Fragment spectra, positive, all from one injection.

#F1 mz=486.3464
77.006 (I=6) <C2H5OS+>, 85.101 (I=11) <C6H13+>, 87.044 (I=4) <C4H7O2+>, 89.060 (I=92) <C4H9O2+>, 103.021 (I=4) <C4H7OS+>, 109.101 (I=5) <C8H13+>, 115.076 (I=4) <C6H11O2+>, 121.032 (I=11) <C4H9O2S+>, 121.101 (I=3), 133.086 (I=84) <C6H13O3+>, 151.097 (I=4) <C6H15O4+>, 165.058 (I=5) <C6H13O3S+>, 177.112 (I=17) <C8H17O4+>, 195.123 (I=6) <C8H19O5+>, 209.084 (I=13) <C8H17O4S+>, 221.137 (I=3), 239.149 (I=100) <C10H23O6+>, 253.111 (I=3), 297.136 (I=53), 315.147 (I=26) <C12H27O7S+>, 447.349 (I=4), 469.320 (I=12) <C23H49O7S+ (NH3 lost)>
Ion C23H52NO7S+, likely [M+NH4]+ of C23H48O7S; structure open. RT 8.9 min.

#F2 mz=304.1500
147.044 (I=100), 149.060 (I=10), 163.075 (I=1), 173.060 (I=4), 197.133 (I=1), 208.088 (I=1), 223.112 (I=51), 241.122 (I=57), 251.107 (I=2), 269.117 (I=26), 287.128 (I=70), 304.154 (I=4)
Not annotated. RT 8.3 min.

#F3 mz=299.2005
95.086 (I=25) <C7H11+>, 105.070 (I=26) <C8H9+>, 107.086 (I=25) <C8H11+>, 109.101 (I=29) <C8H13+>, 119.086 (I=34) <C9H11+>, 131.086 (I=28) <C10H11+>, 133.101 (I=30) <C10H13+>, 143.086 (I=25) <C11H11+>, 145.101 (I=34) <C11H13+>, 147.081 (I=25) <C10H11O+>, 157.101 (I=37) <C12H13+>, 159.117 (I=25) <C12H15+>, 161.096 (I=54) <C11H13O+>, 185.133 (I=26) <C14H17+>, 189.091 (I=38) <C12H13O2+>, 189.128 (I=52) <C13H17O+>, 197.133 (I=29) <C15H17+>, 199.148 (I=26) <C15H19+>, 231.138 (I=54) <C15H19O2+ (C5H8 lost)>, 253.196 (I=28) <C19H25+ (CH2O2 lost)>, 281.190 (I=48) <C20H25O+ (H2O lost)>, 299.200 (I=100) <precursor>
Composition C20H27O2+; not identified further. RT 8.4 min.

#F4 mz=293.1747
81.070 (I=27) <C6H9+>, 93.070 (I=18) <C7H9+>, 105.070 (I=23) <C8H9+>, 107.086 (I=65) <C8H11+>, 109.101 (I=33) <C8H13+>, 119.086 (I=35) <C9H11+>, 125.060 (I=28) <C7H9O2+>, 131.086 (I=21) <C10H11+>, 133.101 (I=28) <C10H13+>, 145.101 (I=31) <C11H13+>, 151.112 (I=23) <C10H15O+>, 157.101 (I=54) <C12H13+>, 159.117 (I=100) <C12H15+>, 169.101 (I=16), 183.102 (I=18) <C10H15O3+>, 187.148 (I=44) <C14H19+>, 197.133 (I=44) <C15H17+ (C2H8O4 lost)>, 211.148 (I=19) <C16H19+ (CH6O4 lost)>, 215.143 (I=52) <C15H19O+ (C2H6O3 lost)>, 233.154 (I=27) <C15H21O2+ (C2H4O2 lost)>, 257.154 (I=18) <C17H21O2+ (2 H2O lost)>, 275.164 (I=42) <C17H23O3+ (H2O lost)>
Composition C17H25O4+; not identified further. RT 8.4 min.

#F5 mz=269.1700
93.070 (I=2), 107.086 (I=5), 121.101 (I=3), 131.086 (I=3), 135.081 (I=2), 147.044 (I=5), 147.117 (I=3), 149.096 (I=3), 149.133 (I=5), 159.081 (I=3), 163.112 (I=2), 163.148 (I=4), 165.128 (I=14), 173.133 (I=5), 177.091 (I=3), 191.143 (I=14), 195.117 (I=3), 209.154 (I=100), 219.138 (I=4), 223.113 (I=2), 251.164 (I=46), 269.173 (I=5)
No confident match or formula. RT 8.2 min.

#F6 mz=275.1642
93.070 (I=8) <C7H9+>, 95.086 (I=10) <C7H11+>, 105.070 (I=12) <C8H9+>, 107.086 (I=48) <C8H11+>, 117.070 (I=9) <C9H9+>, 119.086 (I=37) <C9H11+>, 121.101 (I=11) <C9H13+>, 131.086 (I=15) <C10H11+>, 133.101 (I=9) <C10H13+>, 145.101 (I=26) <C11H13+>, 153.055 (I=10) <C8H9O3+>, 157.101 (I=38) <C12H13+>, 159.117 (I=100) <C12H15+>, 169.101 (I=14) <C13H13+>, 187.148 (I=47) <C14H19+ (C3H4O3 lost)>, 197.133 (I=41) <C15H17+ (C2H6O3 lost)>, 211.148 (I=21) <C16H19+ (CH2O2 + H2O lost)>, 215.143 (I=48) <C15H19O+ (C2H4O2 lost)>, 229.159 (I=9) <C16H21O+ (CH2O2 lost)>, 239.143 (I=9) <C17H19O+ (2 H2O lost)>, 257.154 (I=27) <C17H21O2+ (H2O lost)>, 275.164 (I=60) <precursor>
Composition C17H23O3+; not identified further. Possibly an in-source product of F4. RT 8.4 min.

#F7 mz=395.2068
81.070 (I=18) <C6H9+>, 93.070 (I=17) <C7H9+>, 95.086 (I=21) <C7H11+>, 101.060 (I=18) <C5H9O2+>, 107.086 (I=19) <C8H11+>, 109.101 (I=20) <C8H13+>, 115.076 (I=100) <C6H11O2+>, 116.079 (I=16), 131.086 (I=24) <C10H11+>, 145.101 (I=19) <C11H13+>, 149.023 (I=20) <C8H5O3+>, 157.101 (I=18) <C12H13+>, 159.117 (I=16) <C12H15+>, 183.117 (I=15) <C14H15+>, 191.107 (I=18) <C12H15O2+>, 211.113 (I=16) <C15H15O+>, 253.159 (I=27) <C18H21O+>, 271.170 (I=28) <C18H23O2+>, 281.154 (I=29) <C19H21O2+>, 299.165 (I=24) <C19H23O3+ (C2H8O4 lost)>, 309.149 (I=19) <C20H21O3+ (CH10O4 lost)>, 327.160 (I=32) <C20H23O4+ (CH8O3 lost)>
Ion C21H31O7+, likely [M+H]+ of C21H30O7; structure open. RT 8.4 min.

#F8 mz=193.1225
81.070 (I=7) <C6H9+>, 93.070 (I=10) <C7H9+>, 95.086 (I=9) <C7H11+ (C5H6O2 lost)>, 105.070 (I=9) <C8H9+ (C4H8O2 lost)>, 107.086 (I=7) <C8H11+ (C4H6O2 lost)>, 109.065 (I=4) <C7H9O+ (C5H8O lost)>, 109.101 (I=26) <C8H13+ (C4H4O2 lost)>, 119.049 (I=5) <C8H7O+ (C4H10O lost)>, 119.086 (I=6) <C9H11+ (C3H6O2 lost)>, 120.053 (I=7), 121.101 (I=9) <C9H13+ (C3H4O2 lost)>, 123.117 (I=7) <C9H15+ (C3H2O2 lost)>, 133.065 (I=6) <C9H9O+ (C3H8O lost)>, 133.101 (I=8) <C10H13+ (C2H4O2 lost)>, 147.081 (I=4) <C10H11O+ (C2H6O lost)>, 147.117 (I=14) <C11H15+ (CH2O2 lost)>, 149.096 (I=4) <C10H13O+ (C2H4O lost)>, 151.076 (I=6) <C9H11O2+ (C3H6 lost)>, 151.112 (I=6) <C10H15O+ (C2H2O lost)>, 165.128 (I=21) <C11H17O+ (CO lost)>, 175.112 (I=10) <C12H15O+ (H2O lost)>, 193.123 (I=100) <precursor>
Composition C12H17O2+; not identified further. RT 8.9 min.

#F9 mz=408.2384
95.086 (I=54) <C7H11+>, 131.086 (I=64) <C10H11+>, 143.086 (I=42) <C11H11+>, 145.101 (I=62) <C11H13+>, 157.101 (I=69) <C12H13+>, 169.101 (I=42) <C13H13+>, 171.117 (I=71) <C13H15+>, 173.096 (I=36) <C12H13O+>, 181.101 (I=58) <C14H13+>, 183.117 (I=60) <C14H15+>, 185.132 (I=36) <C14H17+>, 195.117 (I=57) <C15H15+>, 197.133 (I=68) <C15H17+>, 199.112 (I=72) <C14H15O+>, 207.117 (I=37) <C16H15+>, 239.180 (I=49) <C18H23+>, 249.164 (I=51) <C19H21+>, 267.174 (I=100) <C19H23O+>, 269.190 (I=35) <C19H25O+>, 277.159 (I=50) <C20H21O+>, 295.169 (I=97) <C20H23O2+>, 373.201 (I=47) <C22H29O5+ (H2O + NH3 lost)>
Ion C22H34NO6+, likely [M+NH4]+ of C22H30O6; structure open. RT 8.2 min.

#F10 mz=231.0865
87.008 (I=2), 111.008 (I=7) <C5H3O3+>, 129.018 (I=100) <C5H5O4+>, 139.003 (I=17), 143.086 (I=2), 147.029 (I=1), 157.013 (I=14) <C6H5O5+ (C4H10O lost)>, 157.101 (I=5), 171.117 (I=4), 185.081 (I=5) <C9H13O4+ (CH2O2 lost)>, 185.133 (I=2), 199.112 (I=1), 213.128 (I=1), 213.164 (I=1)
Composition C10H15O6+; not identified further. RT 8.6 min.

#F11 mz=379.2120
95.086 (I=33) <C7H11+>, 107.086 (I=24) <C8H11+>, 131.086 (I=19) <C10H11+>, 145.101 (I=12) <C11H13+>, 157.101 (I=12) <C12H13+>, 175.076 (I=12) <C11H11O2+>, 177.091 (I=14) <C11H13O2+>, 195.117 (I=14) <C15H15+>, 203.107 (I=15) <C13H15O2+>, 221.117 (I=32) <C13H17O3+>, 223.112 (I=13), 237.164 (I=30) <C18H21+>, 247.149 (I=24) <C19H19+>, 255.175 (I=16) <C18H23O+>, 265.159 (I=74) <C19H21O+>, 283.169 (I=100) <C19H23O2+ (C2H8O4 lost)>, 293.153 (I=31) <C20H21O2+ (CH10O4 lost)>, 301.180 (I=95) <C19H25O3+ (C2H6O3 lost)>, 311.164 (I=34) <C20H23O3+ (CH8O3 lost)>, 315.195 (I=39) <C20H27O3+ (CH2O2 + H2O lost)>, 333.206 (I=11) <C20H29O4+ (CH2O2 lost)>, 379.212 (I=26) <precursor>
Ion C21H31O6+, likely [M+H]+ of C21H30O6; structure open. RT 8.6 min.

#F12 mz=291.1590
105.070 (I=22) <C8H9+>, 107.086 (I=18) <C8H11+>, 119.086 (I=25) <C9H11+>, 131.086 (I=17) <C10H11+>, 143.086 (I=16) <C11H11+>, 145.101 (I=32) <C11H13+>, 157.101 (I=24) <C12H13+>, 159.117 (I=20) <C12H15+>, 161.096 (I=18) <C11H13O+>, 171.117 (I=17) <C13H15+>, 185.133 (I=16) <C14H17+>, 189.091 (I=16) <C12H13O2+>, 199.148 (I=26) <C15H19+ (C2H4O4 lost)>, 209.133 (I=18) <C16H17+ (CH6O4 lost)>, 213.164 (I=16), 227.143 (I=32) <C16H19O+ (CH2O2 + H2O lost)>, 229.159 (I=18), 231.138 (I=16) <C15H19O2+ (C2H4O2 lost)>, 245.154 (I=41) <C16H21O2+ (CH2O2 lost)>, 255.138 (I=49) <C17H19O2+ (2 H2O lost)>, 273.149 (I=100) <C17H21O3+ (H2O lost)>, 291.159 (I=30) <precursor>
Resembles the [M+H]+ spectrum of 14-Hydroxy-Parthenolide (C=C1C(=O)OC2C1CCC(CO)=CCCC1(C)OC21, m/z 265.1434); the precursor differs by +C2H2. Ion C17H23O4+, neutral C17H22O4. Treat the relationship as a lead only. RT 8.3 min.

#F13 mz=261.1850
101.060 (I=18) <C5H9O2+>, 105.070 (I=37) <C8H9+>, 115.075 (I=51) <C6H11O2+>, 119.086 (I=48) <C9H11+>, 131.086 (I=15) <C10H11+>, 133.101 (I=19) <C10H13+>, 145.101 (I=29) <C11H13+>, 147.117 (I=26) <C11H15+>, 159.117 (I=19) <C12H15+>, 169.101 (I=30), 173.096 (I=17) <C12H13O+ (C5H12O lost)>, 173.133 (I=14) <C13H17+ (C4H8O2 lost)>, 183.117 (I=14) <C14H15+ (C3H10O2 lost)>, 185.133 (I=13) <C14H17+ (C3H8O2 lost)>, 187.112 (I=22) <C13H15O+ (C4H10O lost)>, 187.148 (I=43) <C14H19+ (C3H6O2 lost)>, 194.126 (I=20), 201.128 (I=15) <C14H17O+ (C3H8O lost)>, 201.164 (I=13) <C15H21+ (C2H4O2 lost)>, 211.149 (I=50) <C16H19+ (CH6O2 lost)>, 229.159 (I=100) <C16H21O+ (CH4O lost)>, 261.185 (I=86) <precursor>
Composition C17H25O2+; not identified further. RT 8.3 min.

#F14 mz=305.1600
99.044 (I=10) <C5H7O2+>, 111.008 (I=3), 119.086 (I=3), 129.018 (I=100) <C5H5O4+>, 139.003 (I=5), 143.086 (I=3), 145.101 (I=3), 157.013 (I=8) <C6H5O5+>, 157.101 (I=4), 185.081 (I=41) <C9H13O4+>, 185.133 (I=3), 187.112 (I=3), 195.117 (I=3), 199.148 (I=3), 209.133 (I=5), 213.128 (I=4), 227.143 (I=9), 229.159 (I=4), 245.154 (I=5), 255.138 (I=9), 273.149 (I=10), 287.164 (I=5)
Ion C14H25O7+, likely [M+H]+ of C14H24O7; structure open. RT 8.6 min.

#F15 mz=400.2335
107.086 (I=6) <C8H11+>, 143.086 (I=5) <C11H11+>, 147.081 (I=5) <C10H11O+>, 157.101 (I=6) <C12H13+>, 177.091 (I=6) <C11H13O2+>, 185.133 (I=10) <C14H17+>, 199.148 (I=15) <C15H19+>, 209.133 (I=11) <C16H17+>, 213.127 (I=8) <C15H17O+>, 217.159 (I=6) <C15H21O+>, 227.143 (I=38), 229.159 (I=41), 237.128 (I=7) <C17H17O+>, 245.154 (I=27), 255.138 (I=49) <C17H19O2+>, 259.169 (I=12) <C17H23O2+>, 273.149 (I=100) <C17H21O3+>, 277.180 (I=5) <C17H25O3+>, 287.164 (I=15) <C18H23O3+>, 291.159 (I=15) <C17H23O4+>, 305.174 (I=49) <C18H25O4+ (C2H9NO3 lost)>, 323.185 (I=28) <C18H27O5+ (C2H7NO2 lost)>
Ion C20H34NO7+, likely [M+NH4]+ of C20H30O7; structure open. RT 8.7 min.

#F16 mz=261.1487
95.086 (I=13) <C7H11+>, 105.070 (I=9) <C8H9+>, 119.086 (I=8) <C9H11+>, 131.086 (I=9) <C10H11+>, 133.101 (I=6) <C10H13+>, 145.101 (I=20) <C11H13+>, 147.117 (I=6) <C11H15+>, 155.086 (I=6) <C12H11+>, 159.081 (I=10) <C11H11O+>, 159.117 (I=8) <C12H15+>, 169.102 (I=5) <C13H13+ (C3H8O3 lost)>, 173.096 (I=33) <C12H13O+ (C4H8O2 lost)>, 173.133 (I=12) <C13H17+ (C3H4O3 lost)>, 183.117 (I=15) <C14H15+ (C2H6O3 lost)>, 187.112 (I=6) <C13H15O+ (C3H6O2 lost)>, 187.148 (I=9) <C14H19+ (C2H2O3 lost)>, 201.128 (I=100) <C14H17O+ (C2H4O2 lost)>, 211.112 (I=18) <C15H15O+ (CH6O2 lost)>, 211.147 (I=5), 229.123 (I=66) <C15H17O2+ (CH4O lost)>, 229.157 (I=9), 261.149 (I=16) <precursor>
Composition C16H21O3+; not identified further. RT 8.9 min.

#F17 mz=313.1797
95.086 (I=22) <C7H11+>, 105.070 (I=25) <C8H9+>, 107.086 (I=22) <C8H11+>, 119.086 (I=23) <C9H11+>, 131.086 (I=31) <C10H11+>, 133.101 (I=26) <C10H13+>, 143.086 (I=39) <C11H11+>, 145.101 (I=32) <C11H13+>, 157.101 (I=28) <C12H13+>, 159.117 (I=22) <C12H15+>, 161.096 (I=21) <C11H13O+>, 171.117 (I=30) <C13H15+>, 175.112 (I=20) <C12H15O+>, 183.117 (I=20) <C14H15+>, 199.112 (I=20) <C14H15O+>, 203.107 (I=30) <C13H15O2+>, 221.117 (I=21) <C13H17O3+ (C7H8 lost)>, 221.153 (I=23) <C14H21O2+ (C6H4O lost)>, 267.174 (I=34) <C19H23O+ (CH2O2 lost)>, 281.137 (I=20), 295.168 (I=34), 313.179 (I=100) <precursor>
Composition C20H25O3+; not identified further. RT 8.5 min.

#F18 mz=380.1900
101.023 (I=8) <C4H5O3+>, 101.060 (I=10) <C5H9O2+>, 111.008 (I=3), 119.034 (I=3), 119.070 (I=2), 129.018 (I=100) <C5H5O4+>, 139.003 (I=3), 143.034 (I=58) <C6H7O4+>, 157.013 (I=1), 171.029 (I=4), 185.081 (I=92) <C9H13O4+>, 217.107 (I=28) <C10H17O5+>, 229.071 (I=1), 303.143 (I=1)
Ion C16H30NO9+, likely [M+NH4]+ of C16H26O9; structure open. RT 8.6 min.

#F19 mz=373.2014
95.086 (I=67) <C7H11+>, 131.086 (I=77) <C10H11+>, 143.086 (I=47) <C11H11+>, 145.101 (I=71) <C11H13+>, 157.101 (I=91) <C12H13+>, 169.101 (I=44) <C13H13+>, 171.117 (I=89) <C13H15+>, 173.096 (I=36) <C12H13O+>, 181.101 (I=75) <C14H13+>, 183.117 (I=60) <C14H15+>, 185.133 (I=34) <C14H17+>, 195.117 (I=75) <C15H15+>, 197.133 (I=56) <C15H17+>, 199.112 (I=100) <C14H15O+>, 249.164 (I=41) <C19H21+>, 253.159 (I=37) <C18H21O+>, 267.174 (I=52) <C19H23O+>, 269.190 (I=46) <C19H25O+>, 277.158 (I=36) <C20H21O+ (C2H8O4 lost)>, 295.169 (I=58) <C20H23O2+ (C2H6O3 lost)>, 313.180 (I=35) <C20H25O3+ (C2H4O2 lost)>, 373.201 (I=80) <precursor>
Composition C22H29O5+; not identified further. RT 8.2 min.

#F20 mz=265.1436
81.070 (I=14) <C6H9+>, 93.070 (I=12) <C7H9+>, 109.065 (I=29) <C7H9O+>, 111.081 (I=18) <C7H11O+>, 123.081 (I=25) <C8H11O+>, 127.075 (I=30) <C7H11O2+>, 135.080 (I=6) <C9H11O+>, 137.060 (I=100) <C8H9O2+>, 145.101 (I=8) <C11H13+>, 159.117 (I=20) <C12H15+>, 173.081 (I=7) <C8H13O4+ (C7H8 lost)>, 187.112 (I=10) <C13H15O+ (C2H6O3 lost)>, 191.107 (I=6) <C12H15O2+ (C3H6O2 lost)>, 201.128 (I=8) <C14H17O+ (CH2O2 + H2O lost)>, 205.086 (I=6) <C12H13O3+ (C3H8O lost)>, 205.123 (I=15) <C13H17O2+ (C2H4O2 lost)>, 219.138 (I=23) <C14H19O2+ (CH2O2 lost)>, 229.123 (I=8) <C15H17O2+ (2 H2O lost)>, 233.118 (I=10) <C14H17O3+ (CH4O lost)>, 233.154 (I=8), 247.133 (I=33) <C15H19O3+ (H2O lost)>, 265.143 (I=87) <precursor>
Composition C15H21O4+; not identified further. RT 8.7 min.

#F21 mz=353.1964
115.075 (I=6) <C6H11O2+>, 119.086 (I=5) <C9H11+>, 151.075 (I=6) <C9H11O2+>, 183.117 (I=10) <C14H15+>, 197.133 (I=14), 207.118 (I=6) <C16H15+>, 211.112 (I=10), 215.107 (I=6), 215.143 (I=12) <C15H19O+>, 217.122 (I=7) <C14H17O2+>, 225.128 (I=25) <C16H17O+>, 229.123 (I=8), 243.138 (I=30) <C16H19O2+>, 245.117 (I=29), 253.122 (I=33) <C17H17O2+>, 257.154 (I=9) <C17H21O2+ (C2H8O4 lost)>, 271.133 (I=100) <C17H19O3+ (C2H10O3 lost)>, 275.164 (I=8) <C17H23O3+ (C2H6O3 lost)>, 285.148 (I=11) <C18H21O3+ (CH8O3 lost)>, 289.143 (I=21) <C17H21O4+ (C2H8O2 lost)>, 303.159 (I=15) <C18H23O4+ (CH6O2 lost)>, 321.170 (I=9) <C18H25O5+ (CH4O lost)>
Ion C19H29O6+, likely [M+H]+ of C19H28O6; structure open. RT 8.2 min.

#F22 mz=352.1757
91.054 (I=41) <C7H7+>, 95.049 (I=28) <C6H7O+>, 119.086 (I=42) <C9H11+>, 121.028 (I=17) <C7H5O2+>, 123.044 (I=30) <C7H7O2+>, 127.075 (I=35) <C7H11O2+>, 139.039 (I=15) <C7H7O3+>, 141.055 (I=92) <C7H9O3+>, 145.065 (I=67) <C10H9O+>, 155.070 (I=22) <C8H11O3+>, 163.075 (I=86) <C10H11O2+>, 177.091 (I=17) <C11H13O2+>, 195.117 (I=30) <C15H15+>, 213.128 (I=100) <C15H17O+>, 223.112 (I=18) <C16H15O+>, 239.107 (I=30) <C16H15O2+>, 241.122 (I=74) <C16H17O2+>, 257.117 (I=26) <C16H17O3+ (C2H9NO3 lost)>, 285.112 (I=70) <C17H17O4+ (CH9NO2 lost)>, 303.123 (I=64) <C17H19O5+ (CH7NO lost)>, 317.139 (I=16) <C18H21O5+ (H2O + NH3 lost)>, 335.149 (I=33) <C18H23O6+ (NH3 lost)>
Ion C18H26NO6+, likely [M+NH4]+ of C18H22O6; structure open. RT 8.3 min.

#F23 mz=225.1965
83.086 (I=8) <C6H11+>, 100.112 (I=53) <C6H14N+>, 109.101 (I=1), 121.101 (I=1), 133.101 (I=1), 143.118 (I=11) <C7H15N2O+ (C6H10 lost)>, 151.112 (I=1), 161.133 (I=1), 165.127 (I=1), 193.122 (I=1), 225.196 (I=100) <precursor>
Best structure, with high confidence: Dicyclohexylurea, O=C(NC1CCCCC1)NC1CCCCC1 (C13H24N2O, [M+H]+). RT 8.4 min.
Possible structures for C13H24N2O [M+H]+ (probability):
- 98% Dicyclohexylurea, O=C(NC1CCCCC1)NC1CCCCC1
- 2% other

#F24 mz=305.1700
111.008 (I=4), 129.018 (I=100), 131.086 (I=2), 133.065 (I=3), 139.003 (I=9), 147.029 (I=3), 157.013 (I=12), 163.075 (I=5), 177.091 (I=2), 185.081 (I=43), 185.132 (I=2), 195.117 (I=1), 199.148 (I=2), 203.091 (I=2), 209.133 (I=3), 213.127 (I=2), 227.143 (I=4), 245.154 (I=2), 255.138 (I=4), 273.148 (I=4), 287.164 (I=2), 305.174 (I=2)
Not annotated. RT 8.6 min.

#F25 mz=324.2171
105.070 (I=11) <C8H9+>, 115.075 (I=39) <C6H11O2+>, 131.086 (I=8) <C10H11+>, 145.101 (I=9) <C11H13+>, 155.086 (I=7) <C12H11+>, 159.117 (I=7) <C12H15+>, 169.101 (I=17) <C13H13+>, 183.117 (I=7), 187.112 (I=14), 187.148 (I=9) <C14H19+>, 195.117 (I=11) <C15H15+>, 197.132 (I=57) <C15H17+>, 211.148 (I=30) <C16H19+>, 213.127 (I=15) <C15H17O+>, 215.143 (I=22) <C15H19O+>, 221.133 (I=7) <C17H17+>, 229.159 (I=100) <C16H21O+ (C2H9NO3 lost)>, 239.143 (I=14) <C17H19O+ (CH11NO3 lost)>, 257.153 (I=12) <C17H21O2+ (CH9NO2 lost)>, 271.169 (I=9) <C18H23O2+ (2 H2O + NH3 lost)>, 289.180 (I=13) <C18H25O3+ (H2O + NH3 lost)>, 307.190 (I=8) <C18H27O4+ (NH3 lost)>
Composition C18H30NO4+; not identified further. RT 8.9 min.

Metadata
Source given for the study: environmental samples
Mass spectrometer: Q Exactive
Preparation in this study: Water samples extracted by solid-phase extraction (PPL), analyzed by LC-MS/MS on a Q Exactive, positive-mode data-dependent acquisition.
Setting: coral reef, Moorea
Extract: solid-phase extraction (PPL)
Material: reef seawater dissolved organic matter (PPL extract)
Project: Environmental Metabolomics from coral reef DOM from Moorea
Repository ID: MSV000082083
